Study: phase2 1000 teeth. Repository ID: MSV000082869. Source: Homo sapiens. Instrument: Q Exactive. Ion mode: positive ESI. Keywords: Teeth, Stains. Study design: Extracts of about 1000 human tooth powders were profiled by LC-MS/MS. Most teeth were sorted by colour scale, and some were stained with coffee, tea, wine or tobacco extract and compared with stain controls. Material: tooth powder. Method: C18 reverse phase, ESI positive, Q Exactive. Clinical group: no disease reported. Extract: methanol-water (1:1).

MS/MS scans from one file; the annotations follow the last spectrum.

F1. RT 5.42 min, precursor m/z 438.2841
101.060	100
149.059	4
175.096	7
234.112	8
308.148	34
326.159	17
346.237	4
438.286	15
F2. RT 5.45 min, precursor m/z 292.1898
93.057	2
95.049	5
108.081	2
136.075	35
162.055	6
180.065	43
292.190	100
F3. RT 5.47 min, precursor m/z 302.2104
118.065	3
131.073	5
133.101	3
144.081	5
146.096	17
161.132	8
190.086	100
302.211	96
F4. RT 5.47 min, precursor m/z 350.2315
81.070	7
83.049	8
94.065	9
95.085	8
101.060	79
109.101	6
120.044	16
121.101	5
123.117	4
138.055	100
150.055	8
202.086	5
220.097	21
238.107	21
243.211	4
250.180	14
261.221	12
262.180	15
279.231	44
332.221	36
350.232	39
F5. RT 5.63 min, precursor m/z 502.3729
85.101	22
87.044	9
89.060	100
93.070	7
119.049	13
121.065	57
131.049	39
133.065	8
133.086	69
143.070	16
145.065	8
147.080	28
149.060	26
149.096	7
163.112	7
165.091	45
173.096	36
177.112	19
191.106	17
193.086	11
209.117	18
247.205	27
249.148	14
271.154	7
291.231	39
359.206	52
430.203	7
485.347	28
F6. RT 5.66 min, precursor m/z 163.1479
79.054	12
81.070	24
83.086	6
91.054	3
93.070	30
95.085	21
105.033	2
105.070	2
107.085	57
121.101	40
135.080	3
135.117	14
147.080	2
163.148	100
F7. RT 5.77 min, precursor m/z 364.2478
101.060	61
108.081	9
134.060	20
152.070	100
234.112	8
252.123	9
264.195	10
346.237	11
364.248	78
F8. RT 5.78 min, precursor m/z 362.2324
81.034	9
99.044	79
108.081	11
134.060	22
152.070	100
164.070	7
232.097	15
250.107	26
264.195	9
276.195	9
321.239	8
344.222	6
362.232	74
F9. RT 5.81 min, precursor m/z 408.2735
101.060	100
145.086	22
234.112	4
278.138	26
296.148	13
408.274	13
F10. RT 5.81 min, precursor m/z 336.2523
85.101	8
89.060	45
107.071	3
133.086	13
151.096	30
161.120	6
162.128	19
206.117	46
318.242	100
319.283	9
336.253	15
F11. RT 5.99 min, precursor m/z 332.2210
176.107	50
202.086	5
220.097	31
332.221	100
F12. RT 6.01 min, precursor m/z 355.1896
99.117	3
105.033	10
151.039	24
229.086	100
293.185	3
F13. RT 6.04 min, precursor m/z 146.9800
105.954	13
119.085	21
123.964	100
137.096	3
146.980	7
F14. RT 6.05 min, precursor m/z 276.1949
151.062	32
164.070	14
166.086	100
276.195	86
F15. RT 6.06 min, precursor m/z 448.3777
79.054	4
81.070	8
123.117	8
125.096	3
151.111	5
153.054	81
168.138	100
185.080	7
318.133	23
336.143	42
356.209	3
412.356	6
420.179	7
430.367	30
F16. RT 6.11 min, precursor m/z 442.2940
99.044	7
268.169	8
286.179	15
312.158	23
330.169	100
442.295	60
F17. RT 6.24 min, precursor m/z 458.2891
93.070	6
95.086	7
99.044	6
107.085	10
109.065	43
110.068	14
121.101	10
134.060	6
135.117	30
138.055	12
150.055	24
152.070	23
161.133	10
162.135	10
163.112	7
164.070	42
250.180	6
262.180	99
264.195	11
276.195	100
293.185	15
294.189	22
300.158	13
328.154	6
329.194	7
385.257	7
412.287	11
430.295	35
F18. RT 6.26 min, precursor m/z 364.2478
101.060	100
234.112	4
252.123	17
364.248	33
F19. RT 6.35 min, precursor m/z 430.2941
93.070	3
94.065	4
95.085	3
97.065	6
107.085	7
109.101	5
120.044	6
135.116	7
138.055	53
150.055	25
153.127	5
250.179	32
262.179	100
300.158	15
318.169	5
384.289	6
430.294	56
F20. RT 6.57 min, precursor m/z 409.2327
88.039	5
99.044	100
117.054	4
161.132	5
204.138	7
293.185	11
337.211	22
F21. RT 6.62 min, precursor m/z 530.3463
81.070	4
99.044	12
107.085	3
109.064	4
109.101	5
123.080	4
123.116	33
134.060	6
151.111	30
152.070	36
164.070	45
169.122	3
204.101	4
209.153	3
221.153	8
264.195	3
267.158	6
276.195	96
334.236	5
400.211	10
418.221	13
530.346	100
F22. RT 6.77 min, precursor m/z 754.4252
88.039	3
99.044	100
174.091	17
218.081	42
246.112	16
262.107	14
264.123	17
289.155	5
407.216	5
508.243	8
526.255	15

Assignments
F1 (438.2841): Ion formula probably C24H40NO6+.
Peaks: 101.060 C5H9O2+; 175.096 C8H15O4+; 234.112 C13H16NO3+; 308.148 C16H22NO5+; 326.159 C16H24NO6+; 346.237 C21H32NO3+ loss of C3H8O3; 438.286 C24H40NO6+ precursor
F2 (292.1898): Likely formula C17H25NO3 ([M+H]+, ion C17H26NO3+). Likely class: Benzene and substituted derivatives.
Possible structures for C17H25NO3 [M+H]+ (probability): octyl 4-acetamidobenzoate, CCCCCCCCOC(=O)c1ccc(NC(C)=O)cc1 (in silico): 0.14; CCCCCCCCOC(=O)c1ccc(N(C)C=O)cc1 (in silico): 0.05; other: 0.81
Peaks: 95.049 C6H7O+; 108.081 C7H10N+; 136.075 C8H10NO+; 162.055 C9H8NO2+; 180.065 C9H10NO3+; 292.190 C17H26NO3+ precursor
F3 (302.2104): Likely formula C19H27NO2 ([M+H]+, ion C19H28NO2+).
Possible structures for C19H27NO2 [M+H]+ (probability): 2-ethylhexyl 1-ethenyl-2,3-dihydroindole-5-carboxylate, C=CN1CCc2cc(C(=O)OCC(CC)CCCC)ccc21: 0.17; octyl 2-(1H-isoquinolin-2-yl)acetate, CCCCCCCCOC(=O)CN1C=Cc2ccccc2C1: 0.04; other: 0.79
Peaks: 144.081 C10H10N+; 146.096 C10H12N+; 161.132 C12H17+; 190.086 C11H12NO2+; 302.211 C19H28NO2+ precursor
F4 (350.2315): Ion formula C20H32NO4+; adduct and structure open. Likely class: Benzene and substituted derivatives.
Peaks: 81.070 C6H9+; 83.049 C5H7O+; 94.065 C6H8N+; 95.085 C7H11+; 101.060 C5H9O2+; 109.101 C8H13+; 120.044 C7H6NO+; 121.101 C9H13+; 123.117 C9H15+; 138.055 C7H8NO2+; 150.055 C8H8NO2+; 220.097 C12H14NO3+; 238.107 C12H16NO4+; 243.211 C18H27+; 250.180 C15H24NO2+; 261.221 C18H29O+ loss of C2H3NO3; 262.180 C16H24NO2+ loss of C4H8O2; 279.231 C18H31O2+ loss of C2HNO2; 332.221 C20H30NO3+ loss of H2O; 350.232 C20H32NO4+ precursor
F5 (502.3729): Ion formula C27H52NO7+; adduct and structure open.
Peaks: 85.101 C6H13+; 87.044 C4H7O2+; 93.070 C7H9+; 119.049 C8H7O+; 121.065 C8H9O+; 131.049 C9H7O+; 133.065 C9H9O+; 143.070 C7H11O3+; 145.065 C10H9O+; 147.080 C10H11O+; 149.060 C9H9O2+; 149.096 C10H13O+; 163.112 C11H15O+; 165.091 C10H13O2+; 173.096 C12H13O+; 191.106 C12H15O2+; 193.086 C11H13O3+; 209.117 C12H17O3+; 247.205 C17H27O+; 249.148 C15H21O3+; 271.154 C14H23O5+; 359.206 C18H31O7+; 485.347 C27H49O7+ loss of NH3
F6 (163.1479): Ion formula C12H19+; adduct and structure open.
Peaks: 79.054 C6H7+ loss of C6H12; 81.070 C6H9+ loss of C6H10; 83.086 C6H11+ loss of C6H8; 91.054 C7H7+ loss of C5H12; 93.070 C7H9+ loss of C5H10; 95.085 C7H11+ loss of C5H8; 105.070 C8H9+ loss of C4H10; 107.085 C8H11+ loss of C4H8; 121.101 C9H13+ loss of C3H6; 135.117 C10H15+ loss of C2H4; 163.148 C12H19+ precursor
F7 (364.2478): Likely formula C21H33NO4 ([M+H]+, ion C21H34NO4+). Likely class: Benzene and substituted derivatives.
Peaks: 101.060 C5H9O2+; 108.081 C7H10N+; 134.060 C8H8NO+; 152.070 C8H10NO2+; 234.112 C13H16NO3+; 252.123 C13H18NO4+; 264.195 C16H26NO2+; 346.237 C21H32NO3+ loss of H2O; 364.248 C21H34NO4+ precursor
F8 (362.2324): Likely formula C21H31NO4 ([M+H]+, ion C21H32NO4+).
Peaks: 81.034 C5H5O+; 99.044 C5H7O2+; 108.081 C7H10N+; 134.060 C8H8NO+; 152.070 C8H10NO2+; 164.070 C9H10NO2+; 232.097 C13H14NO3+; 250.107 C13H16NO4+; 264.195 C16H26NO2+ loss of C5H6O2; 276.195 C17H26NO2+ loss of C4H6O2; 344.222 C21H30NO3+ loss of H2O; 362.232 C21H32NO4+ precursor
F9 (408.2735): Ion formula C23H38NO5+; adduct and structure open.
Peaks: 101.060 C5H9O2+; 145.086 C7H13O3+; 278.138 C15H20NO4+; 296.148 C15H22NO5+; 408.274 C23H38NO5+ precursor
F10 (336.2523): Likely formula C20H33NO3 ([M+H]+, ion C20H34NO3+). Likely class: Benzene and substituted derivatives.
Peaks: 85.101 C6H13+; 162.128 C11H16N+; 206.117 C12H16NO2+; 318.242 C20H32NO2+ loss of H2O; 336.253 C20H34NO3+ precursor
F11 (332.2210): Ion formula C20H30NO3+; adduct and structure open. Likely class: Benzene and substituted derivatives.
Peaks: 176.107 C11H14NO+; 202.086 C12H12NO2+; 220.097 C12H14NO3+; 332.221 C20H30NO3+ precursor
F12 (355.1896): Likely formula C22H26O4 ([M+H]+, ion C22H27O4+). Likely class: Benzene and substituted derivatives.
Peaks: 105.033 C7H5O+; 151.039 C8H7O3+; 229.086 C14H13O3+
F13 (146.9800): No confident match or formula.
F14 (276.1949): Ion formula C17H26NO2+; adduct and structure open. Likely class: Benzene and substituted derivatives.
Peaks: 151.062 C8H9NO2+•; 164.070 C9H10NO2+; 166.086 C9H12NO2+; 276.195 C17H26NO2+ precursor
F15 (448.3777): Ion formula C28H50NO3+; adduct and structure open.
Peaks: 81.070 C6H9+; 123.117 C9H15+; 151.111 C10H15O+; 153.054 C8H9O3+; 168.138 C10H18NO+; 412.356 C28H46NO+ loss of 2 H2O; 430.367 C28H48NO2+ loss of H2O
F16 (442.2940): Likely formula C27H39NO4 ([M+H]+, ion C27H40NO4+). Likely class: Indoles and derivatives.
Peaks: 99.044 C5H7O2+; 268.169 C18H22NO+; 286.179 C18H24NO2+; 312.158 C19H22NO3+; 330.169 C19H24NO4+; 442.295 C27H40NO4+ precursor
F17 (458.2891): Ion formula C27H40NO5+; adduct and structure open.
Peaks: 93.070 C7H9+; 95.086 C7H11+; 99.044 C5H7O2+; 107.085 C8H11+; 109.065 C7H9O+; 121.101 C9H13+; 134.060 C8H8NO+; 135.117 C10H15+; 138.055 C7H8NO2+; 150.055 C8H8NO2+; 152.070 C8H10NO2+; 161.133 C12H17+; 163.112 C11H15O+; 164.070 C9H10NO2+; 250.180 C15H24NO2+; 262.180 C16H24NO2+; 264.195 C16H26NO2+; 276.195 C17H26NO2+; 300.158 C18H22NO3+; 328.154 C19H22NO4+; 430.295 C26H40NO4+ loss of CO
F18 (364.2478): Ion formula C21H34NO4+; adduct and structure open.
Peaks: 101.060 C5H9O2+; 234.112 C13H16NO3+; 252.123 C13H18NO4+; 364.248 C21H34NO4+ precursor
F19 (430.2941): Ion formula C26H40NO4+; adduct and structure open.
Peaks: 94.065 C6H8N+; 97.065 C6H9O+; 107.085 C8H11+; 109.101 C8H13+; 120.044 C7H6NO+; 135.116 C10H15+; 138.055 C7H8NO2+; 150.055 C8H8NO2+; 153.127 C10H17O+; 250.179 C15H24NO2+; 262.179 C16H24NO2+; 300.158 C18H22NO3+; 318.169 C18H24NO4+; 384.289 C25H38NO2+ loss of CH2O2; 430.294 C26H40NO4+ precursor
F20 (409.2327): Likely formula C21H32N2O6 ([M+H]+, ion C21H33N2O6+).
Peaks: 88.039 C3H6NO2+; 99.044 C5H7O2+; 161.132 C12H17+; 204.138 C13H18NO+; 293.185 C16H25N2O3+; 337.211 C18H29N2O4+ loss of C3H4O2
F21 (530.3463): Ion formula C31H48NO6+; adduct and structure open.
Peaks: 81.070 C6H9+; 99.044 C5H7O2+; 109.064 C7H9O+; 109.101 C8H13+; 123.080 C8H11O+; 123.116 C9H15+; 134.060 C8H8NO+; 151.111 C10H15O+; 152.070 C8H10NO2+; 164.070 C9H10NO2+; 221.153 C14H21O2+; 267.158 C15H23O4+; 276.195 C17H26NO2+; 334.236 C20H32NO3+; 400.211 C23H30NO5+; 418.221 C23H32NO6+; 530.346 C31H48NO6+ precursor
F22 (754.4252): Unknown.
